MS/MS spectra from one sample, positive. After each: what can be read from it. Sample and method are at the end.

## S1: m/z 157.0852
strong (>30%): 55.0545 [C4H7+] 69.0699 [C5H9+ loss of C3H4O3] 83.0853 [C6H11+ loss of C2H2O3] 157.0834
medium (5-30%): 79.0541 [C6H7+ loss of C2H6O3] 81.0697 [C6H9+ loss of C2H4O3] 93.0697 [C7H9+ loss of CH2O2 + H2O] 95.0852 [C7H11+ loss of CH2O3] 97.0647 [C6H9O+ loss of C2H4O2] 111.0802 [C7H11O+ loss of CH2O2] 115.9641
weak (<5%): 55.0181 [C3H3O+] 56.9649
Best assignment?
Ion formula C8H13O3+; adduct and structure open. Confidence 1.00. Eluted at 8.6 min.

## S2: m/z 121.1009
strong (>30%): 79.0542 [C6H7+ loss of C3H6] 93.0698 [C7H9+ loss of C2H4] 121.1011 [precursor]
medium (5-30%): 67.0541 [C5H7+ loss of C4H6] 77.0383 [C6H5+ loss of C3H8] 91.0540 [C7H7+ loss of C2H6] 95.0491 103.0540 105.0693 [C8H9+ loss of CH4]
weak (<5%): 105.0336
What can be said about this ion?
Ion formula C9H13+; adduct and structure open. May be an in-source fragment. Confidence 1.00. Eluted at 8.6 min.

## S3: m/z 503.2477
strong (>30%): 133.1009 [C10H13+] 137.0959 [C9H13O+] 191.1425 [C13H19O+] 209.1532 [C13H21O2+]
medium (5-30%): 107.0852 [C8H11+] 149.1322 [C11H17+] 165.1271 [C11H17O+] 173.1322 [C13H17+]
weak (<5%): 134.1041 135.0802 [C9H11O+] 151.1120 [C10H15O+]
Annotation?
Ion formula C24H39O11+; adduct and structure open. Confidence 1.00. Eluted at 8.6 min.

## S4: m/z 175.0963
strong (>30%): 83.0854 [C6H11+ loss of C2H4O4] 111.0803 [C7H11O+ loss of CH2O2 + H2O] 157.0858 [C8H13O3+ loss of H2O]
medium (5-30%): 55.0545 [C4H7+] 69.0699 [C5H9+] 84.0887 95.0854 [C7H11+ loss of CH4O4] 129.0907 [C7H13O2+ loss of CH2O2] 139.0752 [C8H11O2+ loss of 2 H2O] 175.0962 [precursor]
weak (<5%): 93.0697 [C7H9+ loss of CH6O4]
What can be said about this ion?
Putatively Suberic acid (C8H14O4, [M+H]+): O=C(O)CCCCCCC(=O)O In shorthand, FA 8:1;O2. Eluted at 8.6 min.

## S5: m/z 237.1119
strong (>30%): 131.0852 [C10H11+] 159.0802 [C11H11O+ loss of C2H6O3] 187.0753 [C12H11O2+ loss of CH6O2] 219.1012 [C13H15O3+ loss of H2O]
medium (5-30%): 89.0596 [C4H9O2+] 141.0696 [C11H9+ loss of C2H8O4] 144.0569 [C10H8O+•] 175.0756 [C11H11O2+ loss of C2H6O2] 207.1017 [C12H15O3+ loss of CH2O] 220.1056 237.1121 [precursor]
weak (<5%): 177.0544 [C10H9O3+ loss of C3H8O] 188.0780 192.0778
What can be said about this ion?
C13H17O4+; most likely C13H16O4 as [M+H]+. No structure assigned. Confidence 0.81. Eluted at 8.6 min.

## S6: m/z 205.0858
strong (>30%): 149.0231 [C8H5O3+ loss of C4H8]
medium (5-30%): 57.0701 [C4H9+] 67.0541 [C5H7+] 81.0697 [C6H9+] 109.0642 [C7H9O+ loss of C5H4O2] 109.1009 133.1007 [C10H13+ loss of C2O3] 145.0644 [C10H9O+ loss of C2H4O2] 145.9297 163.9401 177.0544 [C10H9O3+ loss of C2H4] 205.0842 [precursor]
weak (<5%): 71.0488 [C4H7O+] 85.0645 [C5H9O+] 128.9502 189.0544 [C11H9O3+ loss of CH4]
What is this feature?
Ion formula C12H13O3+; adduct and structure open. Confidence 1.00. Eluted at 8.6 min.

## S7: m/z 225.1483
strong (>30%): 207.1378 [C13H19O2+ loss of H2O]
medium (5-30%): 73.0647 [C4H9O+] 93.0697 [C7H9+] 95.0491 [C6H7O+] 95.0853 [C7H11+] 97.9688 99.0442 [C5H7O2+] 99.9688 107.0855 [C8H11+] 113.9635 119.0855 [C9H11+] 121.1012 [C9H13+] 123.0441 [C7H7O2+] 137.0959 [C9H13O+ loss of C4H8O2] 141.9583 143.9590 147.1169 [C11H15+ loss of C2H6O3] 149.0236 149.0959 [C10H13O+ loss of C3H8O2] 150.0265 155.0700 [C8H11O3+ loss of C5H10] 181.0496 189.1275 [C13H17O+ loss of 2 H2O] 207.0655
weak (<5%): 165.1273 [C11H17O+ loss of C2H4O2] 179.0697 208.1416
Annotation?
Ion formula C13H21O3+; adduct and structure open. Confidence 0.99. Eluted at 8.7 min.
Candidates for C13H20O3 [M+H]+, with the chance of each: Annuionone A, CC(=O)CCC1C2(C)COC1(C)CC(=O)C2 0.11; other 0.89

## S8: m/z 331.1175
strong (>30%): 91.0540 [C7H7+] 98.9840 137.0596 [C8H9O2+] 149.0235 [C8H5O3+] 149.0594 [C9H9O2+] 151.0750 [C9H11O2+] 227.1061 [C15H15O2+] 253.0847 [C16H13O3+ loss of C2H6O3] 299.0915 [C17H15O5+ loss of CH4O]
medium (5-30%): 80.0851 95.0490 [C6H7O+] 119.0498 [C8H7O+] 121.0650 [C8H9O+] 131.0491 [C9H7O+] 147.0442 [C9H7O2+] 153.0915 [C9H13O2+] 161.0592 [C10H9O2+] 163.0751 [C10H11O2+] 165.0566 177.0548 [C10H9O3+] 179.1071 [C11H15O2+] 189.0911 [C12H13O2+] 195.0810 [C14H11O+] 213.0918 221.0598 [C15H9O2+] 225.0915 [C15H13O2+] 241.0862 [C15H13O3+ loss of C3H6O3] 249.1134 253.1213 [C17H17O2+ loss of CH2O4] 255.1020 [C16H15O3+ loss of C2H4O3] 281.0798 [C17H13O4+ loss of CH6O2]
weak (<5%): 55.9882 58.0196
Best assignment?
C18H19O6+; most likely C18H18O6 as [M+H]+. No structure assigned. Confidence 0.85. Eluted at 8.7 min.

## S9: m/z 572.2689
strong (>30%): 167.0701 [C9H11O3+] 193.0857 [C11H13O3+] 249.1117 [C14H17O4+]
medium (5-30%): 161.0594 [C10H9O2+] 163.0751 [C10H11O2+] 181.0857 [C10H13O3+] 233.1170 [C14H17O3+] 237.1121 [C13H17O4+] 250.1154 355.1534
weak (<5%): 177.0905 [C11H13O2+] 179.0701 [C10H11O3+]
Best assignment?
C27H42NO12+; most likely C27H38O12 as [M+NH4]+. No structure assigned. Confidence 0.99. Eluted at 8.7 min.
Candidates for C27H38O12 [M+NH4]+, with the chance of each: Ssioriside, COc1cc(CC(CO)C(COC2OCC(O)C(O)C2O)Cc2cc(OC)c(O)c(OC)c2)cc(OC)c1O 0.44; other 0.56

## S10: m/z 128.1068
strong (>30%): 55.0545 [C4H7+ loss of C3H7NO] 69.0698 [C5H9+ loss of C2H5NO] 83.0854 [C6H11+ loss of CH3NO]
medium (5-30%): 59.0491 [C3H7O+ loss of C4H7N] 67.0540 [C5H7+ loss of C2H7NO] 71.0489 [C4H7O+ loss of C3H7N] 81.0696 [C6H9+ loss of CH5NO] 83.0486 [C5H7O+ loss of C2H7N] 100.9906 109.1010 111.0802 [C7H11O+ loss of NH3] 128.1067 [precursor]
weak (<5%): 56.9647 97.0284 101.0597
Which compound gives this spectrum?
Ion formula C7H14NO+; adduct and structure open. Confidence 0.99. Eluted at 8.7 min.

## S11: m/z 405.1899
strong (>30%): 167.0700 [C9H11O3+]
medium (5-30%): 107.0490 131.0487 [C9H7O+] 161.0593 [C10H9O2+] 163.0751 [C10H11O2+] 168.0737 193.0856 [C11H13O3+]
weak (<5%): 133.0644 151.0751 181.0858
What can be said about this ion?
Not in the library, but it fragments like Hexahydrocurcumin (COc1cc(CCC(=O)CC(O)CCc2ccc(O)c(OC)c2)ccc1O) offset by +30.0106 = +CH2O. So [M+H]+ of C22H28O7. The formula is firmer than the structure. Eluted at 8.7 min.

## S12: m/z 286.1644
strong (>30%): 125.0595 [C7H9O2+] 209.1166 [C12H17O3+ loss of C2H7NO2] 233.1173 [C14H17O3+ loss of 2 H2O + NH3] 251.1273 [C14H19O4+ loss of H2O + NH3] 269.1380 [C14H21O5+ loss of NH3]
medium (5-30%): 69.0696 [C5H9+] 81.0697 [C6H9+] 95.0853 [C7H11+] 97.0646 [C6H9O+] 98.9838 101.0592 [C5H9O2+] 107.0855 [C8H11+] 111.0807 [C7H11O+] 113.0596 [C6H9O2+] 123.0807 [C8H11O+] 124.9993 127.0754 [C7H11O2+] 137.0952 [C9H13O+] 139.0751 [C8H11O2+] 149.0953 [C10H13O+] 163.1110 [C11H15O+] 167.1059 [C10H15O2+] 181.1211 [C11H17O2+] 205.1215 [C13H17O2+ loss of CH7NO3] 215.1058 [C14H15O2+ loss of H9NO3] 253.0795
weak (<5%): 123.9414
What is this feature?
C14H24NO5+; most likely C14H20O5 as [M+NH4]+. No structure assigned. Confidence 0.97. Eluted at 8.7 min.
Candidates for C14H20O5 [M+NH4]+, with the chance of each: CC1(C2CCC(C3(C)CCC(=O)O3)O2)CCC(=O)O1 0.47; other 0.53

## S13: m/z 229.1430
strong (>30%): 67.0542 [C5H7+] 91.0539 [C7H7+] 109.1010 [C8H13+] 121.1010 [C9H13+] 133.1010 [C10H13+ loss of C2H8O4] 149.0957 [C10H13O+ loss of C2H8O3] 229.1422 [precursor]
medium (5-30%): 79.0539 [C6H7+] 81.0334 [C5H5O+] 81.0698 [C6H9+] 83.0488 [C5H7O+] 83.0852 [C6H11+] 93.0697 [C7H9+] 95.0488 [C6H7O+] 95.0854 [C7H11+] 97.0646 [C6H9O+] 105.0697 [C8H9+] 107.0855 [C8H11+] 119.0854 [C9H11+] 129.0693 [C10H9+] 131.0854 [C10H11+ loss of C2H10O4] 137.0961 [C9H13O+ loss of C3H8O3] 139.1114 [C9H15O+ loss of C3H6O3] 147.1168 [C11H15+ loss of CH6O4] 155.1066 [C9H15O2+ loss of C3H6O2] 157.1005 [C12H13+ loss of H8O4] 175.1117 [C12H15O+ loss of 3 H2O] 193.1217 [C12H17O2+ loss of 2 H2O]
weak (<5%): 69.0696 [C5H9+] 107.0487 [C7H7O+] 109.0646 [C7H9O+] 111.0434 [C6H7O2+] 111.0801 [C7H11O+] 167.1060 [C10H15O2+ loss of C2H6O2]
Which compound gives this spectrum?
C12H21O4+; most likely C12H20O4 as [M+H]+. No structure assigned. Confidence 0.88. Eluted at 8.7 min.

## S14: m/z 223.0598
strong (>30%): 149.0231 [C8H5O3+ loss of C3H6O2] 223.0596 [precursor]
medium (5-30%): 141.9585 163.0387 [C9H7O3+ loss of C2H4O2] 177.0545 [C10H9O3+ loss of CH2O2] 190.0258 [C10H6O4+•] 208.0363 [C10H8O5+•]
weak (<5%): 107.0490 [C7H7O+] 113.9635
What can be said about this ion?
Ion formula C11H11O5+; adduct and structure open. Confidence 1.00. Eluted at 8.8 min.

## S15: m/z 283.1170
strong (>30%): 177.0543 [C10H9O3+] 191.0699 [C11H11O3+ loss of C3H8O3] 194.0569 [C10H10O4+•] 209.0805 [C11H13O4+ loss of C3H6O2]
medium (5-30%): 55.0179 [C3H3O+] 91.0540 [C7H7+] 99.0444 [C5H7O2+] 107.0486 [C7H7O+] 107.0851 [C8H11+] 121.0647 [C8H9O+] 131.0490 [C9H7O+] 145.0282 [C9H5O2+] 149.0594 [C9H9O2+] 162.0315 165.0914 [C10H13O2+] 166.0625 [C9H10O3+•] 167.0705 [C9H11O3+] 179.0695 [C10H11O3+] 181.0858 [C10H13O3+] 182.0680 205.0859 [C12H13O3+ loss of C2H6O3] 209.0473 210.0834 223.0599 [C11H11O5+ loss of C3H8O] 241.0727
weak (<5%): 137.0957 [C9H13O+]
Annotation?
C14H19O6+; most likely C14H18O6 as [M+H]+. No structure assigned. Confidence 0.94. Eluted at 8.8 min.

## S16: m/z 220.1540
strong (>30%): 71.0491 [C4H7O+] 139.1115 [C9H15O+ loss of CH7NO3] 149.0959 [C10H13O+ loss of H9NO3] 185.1170 [C10H17O3+ loss of H2O + NH3]
medium (5-30%): 79.0541 [C6H7+] 81.0696 [C6H9+] 85.0282 [C4H5O2+] 89.0594 [C4H9O2+] 93.0697 [C7H9+] 107.0853 [C8H11+] 121.1011 [C9H13+ loss of CH9NO4] 125.0959 [C8H13O+ loss of C2H9NO3] 131.0850 [C10H11+ loss of H11NO4] 159.0797 167.1066 [C10H15O2+ loss of 2 H2O + NH3] 186.1208 189.0909 190.0943 201.0909
weak (<5%): 95.0854 [C7H11+] 140.1151 174.0674 175.0742
Best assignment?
C10H22NO4+; most likely C10H18O4 as [M+NH4]+. No structure assigned. Confidence 0.98. Eluted at 8.8 min.

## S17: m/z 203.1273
strong (>30%): 71.0491 [C4H7O+] 93.0698 [C7H9+] 121.1010 [C9H13+ loss of CH6O4] 139.1116 [C9H15O+ loss of CH2O2 + H2O] 149.0958 [C10H13O+ loss of 3 H2O]
medium (5-30%): 67.0544 [C5H7+] 79.0542 [C6H7+] 81.0698 [C6H9+] 83.0492 [C5H7O+] 85.0284 [C4H5O2+] 86.0598 95.0855 [C7H11+] 107.0853 [C8H11+ loss of C2H8O4] 125.0960 [C8H13O+ loss of C2H6O3] 131.0854 [C10H11+ loss of H8O4] 157.0492 167.1068 [C10H15O2+ loss of 2 H2O] 185.1168 [C10H17O3+ loss of H2O]
Best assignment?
C10H19O4+; most likely C10H18O4 as [M+H]+. No structure assigned. Confidence 0.94. Eluted at 8.8 min.

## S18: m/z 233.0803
strong (>30%): 174.0674 [C11H10O2+•] 187.0751 [C12H11O2+ loss of CH2O2] 189.0904 [C12H13O2+ loss of CO2] 193.0493 [C10H9O4+ loss of C3H4] 215.0697 [C13H11O3+ loss of H2O] 217.1067 233.0804 [precursor]
medium (5-30%): 95.0854 105.0699 [C8H9+] 111.0440 [C6H7O2+] 129.0696 [C10H9+] 155.0702 157.0647 [C11H9O+ loss of C2H4O3] 173.0806 205.0498 [C11H9O4+ loss of C2H4]
Identity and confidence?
Ion formula C13H13O4+; adduct and structure open. Confidence 1.00. Eluted at 8.8 min.

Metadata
Listed for the study as a whole: Bacteria, Fungi
Mass spectrometer: Q Exactive Plus
Preparation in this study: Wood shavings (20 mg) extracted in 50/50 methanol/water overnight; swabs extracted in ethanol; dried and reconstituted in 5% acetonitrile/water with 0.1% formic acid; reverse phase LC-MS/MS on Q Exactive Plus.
Method: reverse phase LC-MS/MS, Q Exactive Plus
Material: wood shavings extract
Extract: 50% methanol soak
Data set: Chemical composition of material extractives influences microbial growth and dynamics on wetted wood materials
Tags: metabolomics, built environment, wood
